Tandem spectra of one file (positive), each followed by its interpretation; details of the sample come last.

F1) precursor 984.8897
93.070;6.4%[C7H9+] 95.085;28.8%[C7H11+] 97.101;13.7%[C7H13+] 107.085;7.9%[C8H11+] 109.101;21.5%[C8H13+] 111.117;8.2%[C8H15+] 121.101;16.0%[C9H13+] 123.117;14.5%[C9H15+] 135.117;16.4%[C10H15+] 137.133;6.6%[C10H17+] 149.132;8.8%[C11H17+] 247.242;6.8%[C18H31+] 263.237;6.5%[C18H31O+] 265.253;18.8%[C18H33O+] 339.289;5.8%[C21H39O3+] 349.347;6.8%[C24H45O+] 601.519;34.0%[C39H69O4+] 603.535;34.6%[C39H71O4+] 605.552;7.7%[C39H73O4+] 629.549;10.6%[C41H73O4+] 631.565;8.6%[C41H75O4+] 657.584;11.4%[C43H77O4+] 659.599;8.7%[C43H79O4+] 661.613;9.1%[C43H81O4+] 683.598;12.0%[C45H79O4+] 685.613;100.0%[C45H81O4+] 687.628;31.9%[C45H83O4+] 711.632;7.7%[C47H83O4+]
[M+NH4]+ of TG 60:4, C63H114O6 (rule-based lipid annotation). Sum composition; the individual chains are not resolved. RT = 4361 s

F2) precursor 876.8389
95.085;9.8%[C7H11+] 97.101;4.0%[C7H13+] 109.101;7.0%[C8H13+] 111.117;2.8%[C8H15+] 121.101;4.2%[C9H13+] 123.117;5.1%[C9H15+] 135.117;6.8%[C10H15+] 137.133;2.7%[C10H17+] 149.133;4.0%[C11H17+] 151.148;2.2%[C11H19+] 184.073;3.8% 239.237;5.3%[C16H31O+] 247.243;4.2% 265.253;14.9%[C18H33O+] 313.275;2.2% 575.505;6.2% 577.519;100.0%[C37H69O4+] 579.530;2.1% 603.535;46.1% 605.552;4.6%
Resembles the [M+NH4]+ spectrum of TG O-52:3 (m/z 860.8066); the precursor differs by +CH4. (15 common, 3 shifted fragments) Formula C56H106O5, [M+NH4]+. Treat the relationship as a lead only. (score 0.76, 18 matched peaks). RT = 4363 s

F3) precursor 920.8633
95.085;40.9%[C7H11+] 97.101;24.0%[C7H13+] 109.101;31.7%[C8H13+] 111.117;12.4%[C8H15+] 121.101;12.9%[C9H13+] 123.117;21.6%[C9H15+] 135.117;10.4%[C10H15+] 137.133;10.5%[C10H17+] 227.180;11.4%[C17H23+] 265.253;13.9%[C18H33O+] 269.227;9.2%[C20H29+] 293.226;16.0%[C22H29+] 311.237;74.0%[C22H31O+] 591.536;24.4%[C38H71O4+] 592.539;31.3% 594.554;16.1% 605.551;30.3%[C39H73O4+] 606.554;39.9% 607.567;16.7%[C39H75O4+] 608.569;23.7% 619.566;64.3%[C40H75O4+] 620.570;100.0% 621.583;41.1%[C40H77O4+] 622.585;63.1% 633.583;25.1%[C41H77O4+] 634.585;37.4% 647.598;28.9%[C42H79O4+] 648.601;55.3%
triacylglycerol; TG 55:1; C58H110O6; [M+NH4]+. RT = 4367 s

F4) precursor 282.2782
95.085;26.0%[C7H11+] 97.065;11.6%[C6H9O+] 97.101;43.0%[C7H13+] 100.076;18.7%[C5H10NO+] 107.085;12.4%[C8H11+] 109.101;20.8%[C8H13+] 111.080;15.6%[C7H11O+] 111.117;27.5%[C8H15+] 114.091;30.1%[C6H12NO+] 121.101;23.9%[C9H13+] 123.117;12.4%[C9H15+] 125.096;15.2%[C8H13O+] 125.133;7.3%[C9H17+] 128.107;22.1%[C7H14NO+] 135.117;34.4%[C10H15+] 139.112;14.2%[C9H15O+] 142.123;15.2%[C8H16NO+] 149.133;27.4%[C11H17+] 153.128;10.0%[C10H17O+] 156.139;10.7%[C9H18NO+] 163.148;17.9% 170.154;7.4%[C10H20NO+] 177.164;12.5% 184.170;7.1%[C11H22NO+ (C7H14 lost)] 191.180;10.4% 247.242;59.2%[C18H31+ (H2O + NH3 lost)] 265.253;42.9%[C18H33O+ (NH3 lost)] 282.279;100.0%[precursor]
FA 18:1 amide, C18H35NO, [M+H]+ (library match). Belongs to fatty acid amide. RT = 4371 s

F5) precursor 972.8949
93.070;21.2%[C7H9+] 95.085;100.0%[C7H11+] 97.101;72.1%[C7H13+] 99.081;11.3%[C6H11O+] 107.085;31.1%[C8H11+] 109.101;59.9%[C8H13+] 111.117;45.3%[C8H15+] 121.101;48.7%[C9H13+] 123.117;29.9%[C9H15+] 135.117;63.8%[C10H15+] 149.133;34.2%[C11H17+] 153.127;14.1%[C10H17O+] 155.156;13.2% 163.149;13.3% 172.937;11.4% 181.062;11.3% 242.266;12.8% 247.245;13.0% 249.173;11.4%[C15H23NO2+•] 339.284;15.6% 480.816;11.3% 533.863;13.0% 559.911;11.5% 620.607;18.7% 660.701;13.7%[C45H90NO+] 668.608;17.5% 673.618;21.8% 689.596;15.4%[C43H79NO5+•]
C62H118NO6+; most likely C62H114O6 as [M+NH4]+. No structure assigned. Class: Glycerolipids. Estimated probability 0.95. RT = 4375 s

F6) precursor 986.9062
95.085;14.9%[C7H11+] 97.101;8.8%[C7H13+] 109.101;10.2%[C8H13+] 111.117;5.2%[C8H15+] 114.083;3.6% 121.101;7.5%[C9H13+] 123.117;5.2%[C9H15+] 128.104;2.8% 135.117;9.6%[C10H15+] 137.135;3.8% 149.131;4.6% 163.149;4.8%[C12H19+] 213.044;2.9% 247.240;3.0% 265.253;20.6%[C18H33O+] 349.345;6.2%[C24H45O+] 476.711;2.9% 548.571;2.9% 577.518;6.4%[C37H69O4+] 603.536;56.2%[C39H71O4+] 605.545;6.3% 631.572;8.1% 655.162;3.0% 659.600;8.4%[C43H79O4+] 685.607;6.5% 687.628;100.0%[C45H83O4+] 695.110;3.1% 713.645;8.5%[C47H85O4+]
Lipid: TG 60:3 (C63H116O6, [M+NH4]+). RT = 4384 s

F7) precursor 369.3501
95.085;14.6%[C7H11+] 97.101;4.6%[C7H13+] 107.086;6.1%[C8H11+] 109.101;18.1%[C8H13+] 119.086;5.0%[C9H11+] 121.101;8.6%[C9H13+] 123.117;9.6%[C9H15+] 133.102;8.5%[C10H13+] 135.117;23.2%[C10H15+] 147.117;33.6%[C11H15+] 149.133;14.7%[C11H17+] 161.133;29.4%[C12H17+] 163.148;7.6%[C12H19+] 175.148;14.1%[C13H19+] 189.164;10.7%[C14H21+] 201.164;7.2%[C15H21+] 203.180;9.9%[C15H23+] 215.180;14.3%[C16H23+] 217.196;5.3%[C16H25+] 229.196;7.1%[C17H25+] 233.227;6.7%[C17H29+] 243.211;11.7%[C18H27+] 247.243;5.4%[C18H31+] 257.227;9.1%[C19H29+] 259.242;11.8%[C19H31+] 273.258;6.9%[C20H33+ (C7H12 lost)] 287.274;8.2%[C21H35+ (C6H10 lost)] 369.352;100.0%[precursor]
Ion formula C27H45+; adduct and structure open. Class: Steroids and steroid derivatives. Estimated probability 1.00. RT = 4390 s

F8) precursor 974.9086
95.085;27.4%[C7H11+] 97.101;20.8%[C7H13+] 109.101;27.3%[C8H13+] 111.117;13.3%[C8H15+] 121.101;13.4%[C9H13+] 123.117;16.9%[C9H15+] 135.117;14.0%[C10H15+] 137.133;8.0%[C10H17+] 265.253;16.0%[C18H33O+] 293.227;11.0%[C22H29+] 311.237;48.4%[C22H31O+] 363.363;7.8%[C25H47O+] 577.520;22.7%[C37H69O4+] 578.523;31.4% 591.535;16.1%[C38H71O4+] 592.538;27.2% 604.537;12.2% 605.553;12.7%[C39H73O4+] 606.555;15.3% 662.616;18.0% 673.614;9.3%[C44H81O4+] 674.617;26.0% 675.630;35.3%[C44H83O4+] 676.633;100.0% 688.631;16.5% 690.649;14.9% 701.643;13.3%[C46H85O4+] 702.648;43.9%
triacylglycerol; TG 59:2; C62H116O6; [M+NH4]+. RT = 4402 s

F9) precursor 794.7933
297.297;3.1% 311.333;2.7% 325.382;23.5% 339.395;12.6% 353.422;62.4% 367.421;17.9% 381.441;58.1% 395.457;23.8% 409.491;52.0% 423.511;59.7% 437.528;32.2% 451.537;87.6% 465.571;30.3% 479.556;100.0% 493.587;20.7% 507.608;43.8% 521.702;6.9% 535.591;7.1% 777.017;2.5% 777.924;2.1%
Not annotated. RT = 4408 s

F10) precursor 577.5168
93.070;7.0%[C7H9+] 95.085;59.7%[C7H11+] 97.065;1.8% 97.101;27.3%[C7H13+] 99.080;1.5% 107.086;6.7%[C8H11+] 109.101;42.3%[C8H13+] 111.081;1.8% 111.117;13.0%[C8H15+] 121.101;22.3%[C9H13+] 123.117;21.1%[C9H15+] 125.133;2.5%[C9H17+] 135.117;22.7%[C10H15+] 137.133;9.6%[C10H17+] 139.112;2.3% 149.133;12.5%[C11H17+] 151.148;6.5%[C11H19+] 153.128;2.6%[C10H17O+] 163.149;5.4%[C12H19+] 165.164;5.3%[C12H21+] 177.164;2.1% 179.180;1.8% 191.180;1.8% 221.227;3.0%[C16H29+] 239.237;15.1%[C16H31O+] 247.242;10.7%[C18H31+] 265.253;22.6%[C18H33O+] 577.519;100.0%[precursor]
Ion formula C37H69O4+; adduct and structure open. Class: Glycerolipids. Estimated probability 1.00. RT = 4413 s

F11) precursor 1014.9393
93.070;2.7% 95.085;16.0%[C7H11+] 97.101;8.8%[C7H13+] 109.101;11.4%[C8H13+] 111.117;6.6%[C8H15+] 121.101;8.9%[C9H13+] 123.117;6.2%[C9H15+] 135.117;10.9%[C10H15+] 137.132;4.1%[C10H17+] 149.133;2.9% 151.148;2.1% 165.165;2.3% 247.242;4.7%[C18H31+] 265.253;20.9%[C18H33O+] 293.282;2.7% 339.290;4.0% 349.351;4.0% 377.378;9.0%[C26H49O+] 603.535;44.5%[C39H71O4+] 605.554;7.9%[C39H73O4+] 631.566;22.8%[C41H75O4+] 659.599;6.3%[C43H79O4+] 687.628;21.6%[C45H83O4+] 713.642;8.4%[C47H85O4+] 715.660;100.0%[C47H87O4+] 835.943;2.0%
Level 3: TG 62:3 | C65H120O6 | [M+NH4]+. RT = 4416 s

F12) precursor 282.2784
95.085;20.1%[C7H11+] 97.065;9.0%[C6H9O+] 97.101;32.4%[C7H13+] 100.076;14.5%[C5H10NO+] 107.086;8.9%[C8H11+] 109.101;16.7%[C8H13+] 111.081;11.4%[C7H11O+] 111.117;20.8%[C8H15+] 114.091;24.5%[C6H12NO+] 121.101;18.2%[C9H13+] 123.117;9.5%[C9H15+] 125.096;11.4%[C8H13O+] 125.133;5.9%[C9H17+] 128.107;17.7%[C7H14NO+] 135.117;28.4%[C10H15+] 139.112;10.6%[C9H15O+] 142.123;12.3%[C8H16NO+] 149.133;22.4%[C11H17+] 153.128;8.3%[C10H17O+] 156.139;8.0%[C9H18NO+] 163.148;15.6% 170.154;7.5%[C10H20NO+] 177.164;9.6% 184.170;6.3%[C11H22NO+ (C7H14 lost)] 191.180;9.3% 247.243;53.2%[C18H31+ (H2O + NH3 lost)] 265.253;40.4%[C18H33O+ (NH3 lost)] 282.280;100.0%[precursor]
C18H35NO, seen as [M+H]+: FA 18:1 amide. (fatty acid amide). RT = 4434 s

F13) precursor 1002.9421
95.085;33.8%[C7H11+] 97.101;39.3%[C7H13+] 603.535;40.8%[C39H71O4+] 648.640;34.5% 670.617;38.1% 703.663;100.0%[C46H87O4+]
triacylglycerol; TG 61:2; C64H120O6; [M+NH4]+. RT = 4434 s

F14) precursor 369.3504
95.085;9.4%[C7H11+] 97.101;3.3%[C7H13+] 107.086;3.1%[C8H11+] 109.101;10.8%[C8H13+] 121.101;5.3%[C9H13+] 123.117;6.4%[C9H15+] 133.101;4.3%[C10H13+] 135.117;16.0%[C10H15+] 147.117;21.5%[C11H15+] 149.133;9.9%[C11H17+] 161.133;20.8%[C12H17+] 163.148;5.8%[C12H19+] 175.148;9.7%[C13H19+] 189.164;7.5%[C14H21+] 201.164;4.5%[C15H21+] 203.180;7.4%[C15H23+] 215.180;9.4%[C16H23+] 217.195;3.6%[C16H25+] 219.211;3.6%[C16H27+] 229.195;5.3%[C17H25+] 233.227;5.7%[C17H29+] 243.211;8.9%[C18H27+] 247.243;3.9%[C18H31+] 257.227;6.7%[C19H29+] 259.242;8.3%[C19H31+] 273.258;4.6%[C20H33+ (C7H12 lost)] 287.274;5.6%[C21H35+ (C6H10 lost)] 369.352;100.0%[precursor]
Ion formula C27H45+; adduct and structure open. Class: Steroids and steroid derivatives. Estimated probability 1.00. RT = 4455 s

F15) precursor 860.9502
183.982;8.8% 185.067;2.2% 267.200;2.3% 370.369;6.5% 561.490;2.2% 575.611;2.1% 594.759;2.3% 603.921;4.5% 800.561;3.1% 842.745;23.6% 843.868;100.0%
Not annotated. RT = 4456 s

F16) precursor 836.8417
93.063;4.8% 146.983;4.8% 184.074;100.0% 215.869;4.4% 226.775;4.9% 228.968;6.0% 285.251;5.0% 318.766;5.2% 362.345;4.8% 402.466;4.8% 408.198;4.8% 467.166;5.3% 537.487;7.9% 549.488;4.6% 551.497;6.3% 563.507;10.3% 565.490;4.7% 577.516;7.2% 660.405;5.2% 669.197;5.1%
Unassigned. RT = 4460 s

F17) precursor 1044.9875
95.085;22.4%[C7H11+] 97.101;15.4%[C7H13+] 109.101;17.5%[C8H13+] 111.117;9.9%[C8H15+] 121.101;9.5%[C9H13+] 123.117;9.7%[C9H15+] 135.117;9.0%[C10H15+] 137.132;4.9%[C10H17+] 149.133;5.7%[C11H17+] 247.242;5.5%[C18H31+] 265.253;16.5%[C18H33O+] 293.283;6.9%[C20H37O+] 321.315;7.2%[C22H41O+] 603.534;7.5%[C39H71O4+] 605.552;4.9%[C39H73O4+] 631.567;48.0%[C41H75O4+] 633.582;11.1%[C41H77O4+] 659.598;44.8%[C43H79O4+] 661.613;18.6%[C43H81O4+] 687.629;14.0%[C45H83O4+] 689.645;38.7%[C45H85O4+] 691.659;4.7%[C45H87O4+] 715.660;6.8%[C47H87O4+] 717.676;45.1%[C47H89O4+] 743.692;14.6%[C49H91O4+] 745.707;100.0%[C49H93O4+] 771.721;8.1%[C51H95O4+] 773.740;5.2%[C51H97O4+]
Tentative composition C67H130NO6+. RT = 4487 s

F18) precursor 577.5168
93.070;5.9%[C7H9+] 95.085;57.0%[C7H11+] 97.101;28.4%[C7H13+] 107.086;6.9%[C8H11+] 109.101;46.0%[C8H13+] 111.080;2.8%[C7H11O+] 111.117;11.7%[C8H15+] 121.101;24.8%[C9H13+] 123.117;21.5%[C9H15+] 125.132;3.0%[C9H17+] 135.117;21.6%[C10H15+] 137.133;8.4%[C10H17+] 149.133;12.1%[C11H17+] 151.148;6.1%[C11H19+] 153.126;2.7% 163.149;5.7%[C12H19+] 165.165;5.5%[C12H21+] 177.163;3.4%[C13H21+] 195.101;2.6%[C11H15O3+] 221.228;2.9%[C16H29+] 239.237;14.8%[C16H31O+] 247.242;9.2%[C18H31+] 253.141;3.3% 265.253;20.2%[C18H33O+] 311.184;3.2% 313.273;3.3%[C19H37O3+] 452.796;2.8% 577.521;100.0%[precursor]
Ion formula C37H69O4+; adduct and structure open. Class: Glycerolipids. Estimated probability 1.00. RT = 4493 s

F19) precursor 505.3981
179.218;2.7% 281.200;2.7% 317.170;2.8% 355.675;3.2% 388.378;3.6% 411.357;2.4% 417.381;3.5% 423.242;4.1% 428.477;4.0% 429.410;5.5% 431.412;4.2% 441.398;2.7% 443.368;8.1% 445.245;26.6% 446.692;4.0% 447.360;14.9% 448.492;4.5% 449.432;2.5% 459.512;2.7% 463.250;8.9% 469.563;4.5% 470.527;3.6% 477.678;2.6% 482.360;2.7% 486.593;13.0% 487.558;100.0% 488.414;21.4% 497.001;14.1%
Not annotated. RT = 4503 s

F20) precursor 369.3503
95.085;4.0%[C7H11+] 97.101;1.9%[C7H13+] 109.101;4.7%[C8H13+] 121.101;3.0%[C9H13+] 123.117;3.3%[C9H15+] 133.101;2.1%[C10H13+] 135.117;8.0%[C10H15+] 147.117;9.3%[C11H15+] 149.133;5.2%[C11H17+] 161.133;10.6%[C12H17+] 163.148;3.3%[C12H19+] 175.148;5.0%[C13H19+] 189.164;5.0%[C14H21+] 201.164;2.3%[C15H21+] 203.180;4.8%[C15H23+] 205.195;2.2%[C15H25+] 215.180;6.0%[C16H23+] 217.196;2.2%[C16H25+] 219.211;2.1%[C16H27+] 229.195;3.2%[C17H25+] 233.227;3.3%[C17H29+] 243.211;6.3%[C18H27+] 247.243;2.2%[C18H31+] 257.227;5.7%[C19H29+] 259.242;5.4%[C19H31+] 273.258;3.0%[C20H33+ (C7H12 lost)] 287.274;4.0%[C21H35+ (C6H10 lost)] 369.352;100.0%[precursor]
Ion formula C27H45+; adduct and structure open. Class: Steroids and steroid derivatives. Estimated probability 1.00. RT = 4534 s

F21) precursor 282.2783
95.085;8.2%[C7H11+] 97.065;3.6%[C6H9O+] 97.101;12.7%[C7H13+] 100.076;5.8%[C5H10NO+] 109.101;6.8%[C8H13+] 111.081;4.8%[C7H11O+] 111.117;10.1%[C8H15+] 114.091;10.1%[C6H12NO+] 121.101;7.5%[C9H13+] 123.117;4.8%[C9H15+] 125.096;4.9%[C8H13O+] 125.133;3.5%[C9H17+] 128.107;9.2%[C7H14NO+] 135.117;11.6%[C10H15+] 139.112;4.9%[C9H15O+] 142.123;6.6%[C8H16NO+] 149.133;10.4%[C11H17+] 153.128;3.6%[C10H17O+] 156.139;4.8%[C9H18NO+] 163.149;7.3% 170.154;4.5%[C10H20NO+] 177.164;5.0% 184.170;3.9%[C11H22NO+ (C7H14 lost)] 191.180;4.2% 198.186;3.6%[C12H24NO+ (C6H12 lost)] 247.243;37.6%[C18H31+ (H2O + NH3 lost)] 265.253;32.2%[C18H33O+ (NH3 lost)] 282.280;100.0%[precursor]
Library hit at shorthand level: FA 18:1 amide | C18H35NO | [M+H]+. Compound class: fatty acid amide. RT = 4559 s

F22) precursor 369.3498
95.085;7.1%[C7H11+] 104.992;4.8% 109.101;8.4%[C8H13+] 121.101;4.9%[C9H13+] 123.117;4.8%[C9H15+] 133.101;3.3%[C10H13+] 135.117;11.6%[C10H15+] 147.117;13.6%[C11H15+] 149.133;8.3%[C11H17+] 161.133;15.6%[C12H17+] 163.148;5.3%[C12H19+] 175.148;8.2%[C13H19+] 189.164;6.8%[C14H21+] 201.164;3.6%[C15H21+] 203.180;6.7%[C15H23+] 205.195;3.3%[C15H25+] 215.180;8.6%[C16H23+] 217.196;3.4%[C16H25+] 229.195;4.3%[C17H25+] 233.227;5.1%[C17H29+] 243.211;7.4%[C18H27+] 247.242;3.6%[C18H31+] 257.226;6.8%[C19H29+] 259.242;7.6%[C19H31+] 273.258;3.6%[C20H33+ (C7H12 lost)] 287.274;5.8%[C21H35+ (C6H10 lost)] 327.078;3.4% 369.352;100.0%[precursor]
Ion formula C27H45+; adduct and structure open. Class: Steroids and steroid derivatives. Estimated probability 1.00. RT = 4604 s

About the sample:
Organism: Homo sapiens
Mass spectrometer: LTQ Orbitrap Velos
Study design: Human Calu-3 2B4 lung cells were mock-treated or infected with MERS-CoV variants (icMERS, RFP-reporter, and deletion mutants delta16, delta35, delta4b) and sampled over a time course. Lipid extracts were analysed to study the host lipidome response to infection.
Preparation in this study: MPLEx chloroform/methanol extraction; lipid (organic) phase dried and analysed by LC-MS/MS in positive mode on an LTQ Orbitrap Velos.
Sample metadata: time: 12 hours; method: lipidomics, positive mode; material: Calu-3 2B4 cells; treatment: MERS-CoV delta4b mutant infection
Project: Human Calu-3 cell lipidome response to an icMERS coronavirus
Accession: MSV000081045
